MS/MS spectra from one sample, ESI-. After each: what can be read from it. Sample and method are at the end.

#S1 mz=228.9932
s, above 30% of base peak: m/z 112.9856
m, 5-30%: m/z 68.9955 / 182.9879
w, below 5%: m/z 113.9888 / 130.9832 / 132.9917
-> Composition C4H3F6O4-; not identified further. Likely class: Organooxygen compounds. Elutes at 396 s. CE 40.
Peak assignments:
m/z 68.9955 CF3-
m/z 112.9856 C2F3O2-
m/z 182.9879 C3HF6O2- (CH2O2 lost)

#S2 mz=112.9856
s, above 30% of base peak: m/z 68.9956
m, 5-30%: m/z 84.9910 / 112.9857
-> Composition C2F3O2-; not identified further. May be an in-source fragment. Elutes at 397 s. CE 40.
Peak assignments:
m/z 68.9956 CF3- (CO2 lost)
m/z 84.9910 CF3O- (CO lost)
m/z 112.9857 C2F3O2- precursor

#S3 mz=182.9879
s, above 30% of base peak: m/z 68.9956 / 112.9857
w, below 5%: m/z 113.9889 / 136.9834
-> Composition C3HF6O2-; not identified further. Likely class: Organooxygen compounds. Elutes at 398 s. CE 40.
Peak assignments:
m/z 68.9956 CF3-
m/z 112.9857 C2F3O2- (CHF3 lost)

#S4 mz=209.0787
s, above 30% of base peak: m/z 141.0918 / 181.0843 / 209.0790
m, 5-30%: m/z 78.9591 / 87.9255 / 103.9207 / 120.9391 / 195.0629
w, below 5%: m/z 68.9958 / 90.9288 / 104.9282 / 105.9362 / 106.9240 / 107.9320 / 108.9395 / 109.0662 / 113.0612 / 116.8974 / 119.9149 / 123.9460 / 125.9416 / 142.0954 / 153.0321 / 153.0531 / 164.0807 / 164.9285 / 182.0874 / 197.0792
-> Composition C9H14NaO4-; not identified further. This ion alone may not settle the call. Elutes at 398 s. CE 40.
Peak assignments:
m/z 141.0918 C8H13O2- (CHNaO2 lost)
m/z 181.0843 C8H14NaO3- (CO lost)
m/z 195.0629 C8H12NaO4- (CH2 lost)
m/z 209.0790 C9H14NaO4- precursor

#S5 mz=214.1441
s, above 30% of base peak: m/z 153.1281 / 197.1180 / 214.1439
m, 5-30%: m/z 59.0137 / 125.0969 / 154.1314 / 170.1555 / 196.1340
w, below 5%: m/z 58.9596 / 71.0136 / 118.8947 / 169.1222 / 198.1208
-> Best ion formula, uncertain: C11H20NO3-. Elutes at 417 s. CE 40.
Peak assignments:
m/z 59.0137 C2H3O2-
m/z 125.0969 C8H13O- (C3H7NO2 lost)
m/z 153.1281 C10H17O- (CH3NO2 lost)
m/z 170.1555 C10H20NO- (CO2 lost)
m/z 196.1340 C11H18NO2- (H2O lost)
m/z 197.1180 C11H17O3- (NH3 lost)
m/z 214.1439 C11H20NO3- precursor

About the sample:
Species: Caenorhabditis elegans
Treatment: heat shock
Method: negative mode
Fraction: 4-4.5 min
This injection: fractionation: fraction 4-4.5 min
Study: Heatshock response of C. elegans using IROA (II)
